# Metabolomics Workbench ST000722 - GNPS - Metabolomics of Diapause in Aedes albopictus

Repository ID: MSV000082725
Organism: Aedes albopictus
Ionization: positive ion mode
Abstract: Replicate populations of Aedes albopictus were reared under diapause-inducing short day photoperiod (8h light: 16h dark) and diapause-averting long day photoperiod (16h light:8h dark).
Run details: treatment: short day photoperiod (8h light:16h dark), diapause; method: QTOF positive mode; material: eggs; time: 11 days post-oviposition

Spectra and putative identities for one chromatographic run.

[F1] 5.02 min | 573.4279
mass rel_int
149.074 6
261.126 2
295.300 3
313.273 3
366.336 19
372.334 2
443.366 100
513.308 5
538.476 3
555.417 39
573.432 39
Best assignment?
C31H61N2O5S+; most likely C31H60N2O5S as [M+H]+. No structure assigned. Class: Fatty Acyls. Estimated probability 0.95.
Possible structures for C31H60N2O5S [M+H]+ (probability): CCCCCCCCCCCCCCCCCCCC(=O)SCCNC(=O)CCNC(=O)C(O)C(C)(C)CO (in silico) (0.21); other (0.79)
Peak formulas, by exact mass: 573.432 precursor; 555.417 C31H59N2O4S+ (loss of H2O); 443.366 C25H51N2O2S+; 366.336 C23H44NO2+; 149.074 C5H13N2OS+

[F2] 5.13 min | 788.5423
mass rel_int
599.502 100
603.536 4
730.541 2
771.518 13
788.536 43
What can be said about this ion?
Fragments are those of a phosphatidylglycerol (or its isomer BMP). Mass fits PG 36:4, C42H75O10P, as [M+NH4]+. Only the total of carbons and double bonds is known.
Peak formulas, by exact mass: 788.536 precursor; 771.518 C42H76O10P+ (loss of NH3); 599.502 C39H67O4+

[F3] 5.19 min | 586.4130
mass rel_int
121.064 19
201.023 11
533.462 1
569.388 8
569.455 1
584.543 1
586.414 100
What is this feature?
Ion formula C32H60NO6S+; adduct and structure open. Class: Organic sulfuric acids and derivatives. Estimated probability 0.98.
Peak formulas, by exact mass: 586.414 precursor; 569.388 C32H57O6S+ (loss of NH3); 201.023 C11H7NOS+•; 121.064 C8H9O+

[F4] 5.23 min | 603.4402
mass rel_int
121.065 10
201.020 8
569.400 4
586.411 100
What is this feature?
Ion formula C32H63N2O6S+; adduct and structure open. This ion alone may not settle the call. Estimated probability 0.90.
Peak formulas, by exact mass: 586.411 C32H60NO6S+ (loss of NH3); 121.065 C8H9O+

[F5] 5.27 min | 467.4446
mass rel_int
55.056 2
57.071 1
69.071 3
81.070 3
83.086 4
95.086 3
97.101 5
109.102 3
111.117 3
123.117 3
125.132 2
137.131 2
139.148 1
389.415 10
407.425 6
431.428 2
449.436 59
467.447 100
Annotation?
Ion formula C30H59O3+; adduct and structure open. Class: Fatty Acyls. Estimated probability 0.98.
Peak formulas, by exact mass: 467.447 precursor; 449.436 C30H57O2+ (loss of H2O); 407.425 C28H55O+ (loss of C2H4O2); 389.415 C28H53+ (loss of C2H6O3); 125.132 C9H17+; 123.117 C9H15+; 111.117 C8H15+; 109.102 C8H13+; 97.101 C7H13+; 95.086 C7H11+; 83.086 C6H11+; 81.070 C6H9+

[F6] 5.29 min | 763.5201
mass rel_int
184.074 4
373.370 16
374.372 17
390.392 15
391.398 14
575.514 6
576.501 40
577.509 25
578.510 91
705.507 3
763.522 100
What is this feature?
Unknown.

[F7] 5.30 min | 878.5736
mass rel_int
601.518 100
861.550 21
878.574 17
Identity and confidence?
C45H85NO13P+; most likely C45H81O13P as [M+NH4]+. No structure assigned. Class: Glycerophospholipids. Estimated probability 1.00.
Peak formulas, by exact mass: 878.574 precursor; 861.550 C45H82O13P+ (loss of NH3); 601.518 C39H69O4+

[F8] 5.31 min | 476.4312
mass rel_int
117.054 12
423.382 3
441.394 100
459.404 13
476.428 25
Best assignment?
C27H58NO5+; most likely C27H54O5 as [M+NH4]+. No structure assigned. Estimated probability 0.99.
Peak formulas, by exact mass: 476.428 precursor; 459.404 C27H55O5+ (loss of NH3); 441.394 C27H53O4+ (loss of H2O + NH3); 117.054 C5H9O3+

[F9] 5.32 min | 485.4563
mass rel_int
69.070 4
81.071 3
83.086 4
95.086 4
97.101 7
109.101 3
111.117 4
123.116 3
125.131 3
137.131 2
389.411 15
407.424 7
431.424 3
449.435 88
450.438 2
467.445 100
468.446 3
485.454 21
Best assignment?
Ion formula C30H61O4+; adduct and structure open. Class: Fatty Acyls. Estimated probability 0.99.
Peak formulas, by exact mass: 485.454 precursor; 467.445 C30H59O3+ (loss of H2O); 449.435 C30H57O2+ (loss of 2 H2O); 407.424 C28H55O+ (loss of C2H6O3); 111.117 C8H15+; 97.101 C7H13+; 83.086 C6H11+

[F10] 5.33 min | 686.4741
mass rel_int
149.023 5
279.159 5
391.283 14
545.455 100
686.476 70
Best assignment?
Lipid: PE 32:3 (C37H68NO8P, [M+H]+). Only the total of carbons and double bonds is known.
Peak formulas, by exact mass: 686.476 precursor; 545.455 C35H61O4+; 391.283 C24H39O4+; 279.159 C16H23O4+; 149.023 C8H5O3+

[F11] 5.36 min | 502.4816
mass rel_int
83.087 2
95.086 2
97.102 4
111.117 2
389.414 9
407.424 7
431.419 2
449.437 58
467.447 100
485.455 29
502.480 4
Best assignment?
C30H64NO4+; most likely C30H60O4 as [M+NH4]+. No structure assigned. Estimated probability 0.99.
Peak formulas, by exact mass: 502.480 precursor; 485.455 C30H61O4+ (loss of NH3); 467.447 C30H59O3+ (loss of H2O + NH3); 449.437 C30H57O2+ (loss of 2 H2O + NH3); 407.424 C28H55O+ (loss of C2H9NO3); 389.414 C28H53+

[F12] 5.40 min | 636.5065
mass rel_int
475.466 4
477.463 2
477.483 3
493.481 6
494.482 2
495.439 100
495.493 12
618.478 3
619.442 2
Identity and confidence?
No confident match or formula.

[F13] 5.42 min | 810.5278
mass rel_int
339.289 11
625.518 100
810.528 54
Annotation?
Ion formula C44H77NO10P+; adduct and structure open. Class: Glycerophospholipids. Estimated probability 0.97.
Peak formulas, by exact mass: 810.528 precursor; 339.289 C21H39O3+

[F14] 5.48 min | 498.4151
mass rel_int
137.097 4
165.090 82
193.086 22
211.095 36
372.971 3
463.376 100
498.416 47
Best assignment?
C29H56NO5+; most likely C29H52O5 as [M+NH4]+. No structure assigned. Estimated probability 0.98.
Peak formulas, by exact mass: 498.416 precursor; 463.376 C29H51O4+ (loss of H2O + NH3); 211.095 C11H15O4+; 193.086 C11H13O3+; 165.090 C10H13O2+

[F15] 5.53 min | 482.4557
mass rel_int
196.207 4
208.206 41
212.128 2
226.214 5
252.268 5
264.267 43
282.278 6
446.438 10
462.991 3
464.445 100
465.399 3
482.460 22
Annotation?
[M+H]+ of Cer 30:1;O2, C30H59NO3 (rule-based lipid annotation).
Peak formulas, by exact mass: 482.460 precursor; 464.445 C30H58NO2+ (loss of H2O); 282.278 C18H36NO+; 264.267 C18H34N+; 252.268 C17H34N+; 208.206 C14H26N+

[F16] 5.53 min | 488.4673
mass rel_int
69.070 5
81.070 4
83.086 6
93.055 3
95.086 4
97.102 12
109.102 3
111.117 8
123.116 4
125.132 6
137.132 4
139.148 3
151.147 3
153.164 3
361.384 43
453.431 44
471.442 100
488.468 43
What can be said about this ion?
C29H62NO4+; most likely C29H58O4 as [M+NH4]+. No structure assigned. Estimated probability 0.99.
Peak formulas, by exact mass: 488.468 precursor; 471.442 C29H59O4+ (loss of NH3); 453.431 C29H57O3+ (loss of H2O + NH3); 361.384 C26H49+; 125.132 C9H17+; 123.116 C9H15+; 111.117 C8H15+; 97.102 C7H13+; 83.086 C6H11+; 69.070 C5H9+

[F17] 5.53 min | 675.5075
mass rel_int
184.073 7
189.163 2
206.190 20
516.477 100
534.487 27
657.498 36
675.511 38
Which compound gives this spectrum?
Ion formula C36H72N2O7P+; adduct and structure open. Class: Organic phosphoric acids and derivatives. Estimated probability 1.00.
Peak formulas, by exact mass: 675.511 precursor; 657.498 C36H70N2O6P+ (loss of H2O); 534.487 C34H64NO3+; 516.477 C34H62NO2+; 206.190 C14H24N+; 184.073 C5H15NO4P+

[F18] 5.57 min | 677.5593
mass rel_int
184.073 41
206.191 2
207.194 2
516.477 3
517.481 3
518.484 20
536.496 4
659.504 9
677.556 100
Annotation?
Lipid: SM 32:0;O2 (C37H77N2O6P, [M+H]+). Sum composition; the individual chains are not resolved.
Peak formulas, by exact mass: 677.556 precursor; 516.477 C34H62NO2+; 206.191 C14H24N+; 184.073 C5H15NO4P+

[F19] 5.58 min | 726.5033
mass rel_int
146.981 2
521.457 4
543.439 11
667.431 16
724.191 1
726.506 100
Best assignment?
[M+Na]+ of PC 30:1, C38H74NO8P. Estimated probability 0.98.
Peak formulas, by exact mass: 726.506 precursor; 667.431 C35H65NaO8P+ (loss of C3H9N); 521.457 C33H61O4+; 146.981 C2H5NaO4P+

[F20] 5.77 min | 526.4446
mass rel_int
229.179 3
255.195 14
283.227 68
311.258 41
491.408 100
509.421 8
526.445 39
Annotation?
[M+NH4]+ of DG 28:2, C31H56O5 (rule-based lipid annotation).
Peak formulas, by exact mass: 526.445 precursor; 509.421 C31H57O5+ (loss of NH3); 491.408 C31H55O4+ (loss of H2O + NH3); 311.258 C19H35O3+; 283.227 C17H31O3+; 255.195 C15H27O3+

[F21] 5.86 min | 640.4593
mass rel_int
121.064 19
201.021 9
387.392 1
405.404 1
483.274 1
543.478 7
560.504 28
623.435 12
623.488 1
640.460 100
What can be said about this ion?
C36H66NO6S+; most likely C36H65NO6S as [M+H]+. No structure assigned. Estimated probability 0.96.
Possible structures for C36H65NO6S [M+H]+ (probability): O=C(CCCCCCCCCCCCCCCCCCCCCCCCCCCO)NCCc1ccc(OS(=O)(=O)O)cc1 (in silico) (0.20); other (0.80)
Peak formulas, by exact mass: 640.460 precursor; 623.435 C36H63O6S+ (loss of NH3); 560.504 C36H66NO3+ (loss of SO3); 543.478 C36H63O3+ (loss of H3NO3S); 121.064 C8H9O+

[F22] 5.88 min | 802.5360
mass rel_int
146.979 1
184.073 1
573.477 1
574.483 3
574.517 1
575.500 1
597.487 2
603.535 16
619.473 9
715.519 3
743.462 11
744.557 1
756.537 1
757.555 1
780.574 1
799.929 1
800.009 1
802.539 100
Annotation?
[M+Na]+ of PC 36:5, C44H78NO8P. Estimated probability 0.91.
Peak formulas, by exact mass: 802.539 precursor; 743.462 C41H69NaO8P+ (loss of C3H9N); 619.473 C41H63O4+; 574.483 C36H64NO4+

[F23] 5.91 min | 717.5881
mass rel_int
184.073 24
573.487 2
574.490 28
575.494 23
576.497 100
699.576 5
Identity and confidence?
[M+H]+ of SM 35:1;O2, C40H81N2O6P. Estimated probability 0.96.
Peak formulas, by exact mass: 699.576 C40H80N2O5P+ (loss of H2O); 184.073 C5H15NO4P+

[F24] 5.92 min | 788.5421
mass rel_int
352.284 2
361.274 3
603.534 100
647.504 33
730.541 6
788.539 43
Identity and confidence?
PS 36:2, C42H78NO10P, [M+H]+; phosphatidylserine by its class-specific fragments. Sum composition; the individual chains are not resolved.
Peak formulas, by exact mass: 788.539 precursor; 603.534 C39H71O4+

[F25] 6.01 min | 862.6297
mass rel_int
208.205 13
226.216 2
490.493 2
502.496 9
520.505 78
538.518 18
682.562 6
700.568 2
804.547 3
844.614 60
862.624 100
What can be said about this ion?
Tentative: Hex2Cer 34:1;O2 (C46H87NO13, [M+H]+). Sum composition; the individual chains are not resolved. Class: dihexosylceramide.
Peak formulas, by exact mass: 862.624 precursor; 804.547 C42H78NO13+ (loss of C4H10); 700.568 C40H78NO8+; 682.562 C40H76NO7+; 538.518 C34H68NO3+; 520.505 C34H66NO2+; 502.496 C34H64NO+

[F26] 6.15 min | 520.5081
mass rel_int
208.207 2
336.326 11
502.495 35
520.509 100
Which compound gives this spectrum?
Level 4: C34H66NO2+.
Peak formulas, by exact mass: 520.509 precursor; 502.495 C34H64NO+ (loss of H2O); 336.326 C22H42NO+; 208.207 C14H26N+

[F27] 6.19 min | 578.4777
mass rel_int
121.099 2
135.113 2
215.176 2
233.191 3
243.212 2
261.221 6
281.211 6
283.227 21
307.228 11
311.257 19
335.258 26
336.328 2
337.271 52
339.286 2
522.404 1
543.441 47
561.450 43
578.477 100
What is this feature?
diacylglycerol; DG 32:4; C35H60O5; [M+NH4]+. Sum composition; the individual chains are not resolved.
Peak formulas, by exact mass: 578.477 precursor; 561.450 C35H61O5+ (loss of NH3); 543.441 C35H59O4+ (loss of H2O + NH3); 337.271 C21H37O3+; 335.258 C21H35O3+; 311.257 C19H35O3+; 307.228 C19H31O3+; 283.227 C17H31O3+; 281.211 C17H29O3+; 261.221 C18H29O+; 233.191 C16H25O+

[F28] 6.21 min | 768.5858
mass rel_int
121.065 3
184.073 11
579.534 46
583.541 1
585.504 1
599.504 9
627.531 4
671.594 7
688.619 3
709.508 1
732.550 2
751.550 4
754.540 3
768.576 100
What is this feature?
Unassigned.

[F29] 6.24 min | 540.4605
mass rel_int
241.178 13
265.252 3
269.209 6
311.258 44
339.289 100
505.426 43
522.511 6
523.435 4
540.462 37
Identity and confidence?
diacylglycerol; DG 29:2; C32H58O5; [M+NH4]+.
Peak formulas, by exact mass: 540.462 precursor; 523.435 C32H59O5+ (loss of NH3); 505.426 C32H57O4+ (loss of H2O + NH3); 339.289 C21H39O3+; 311.258 C19H35O3+
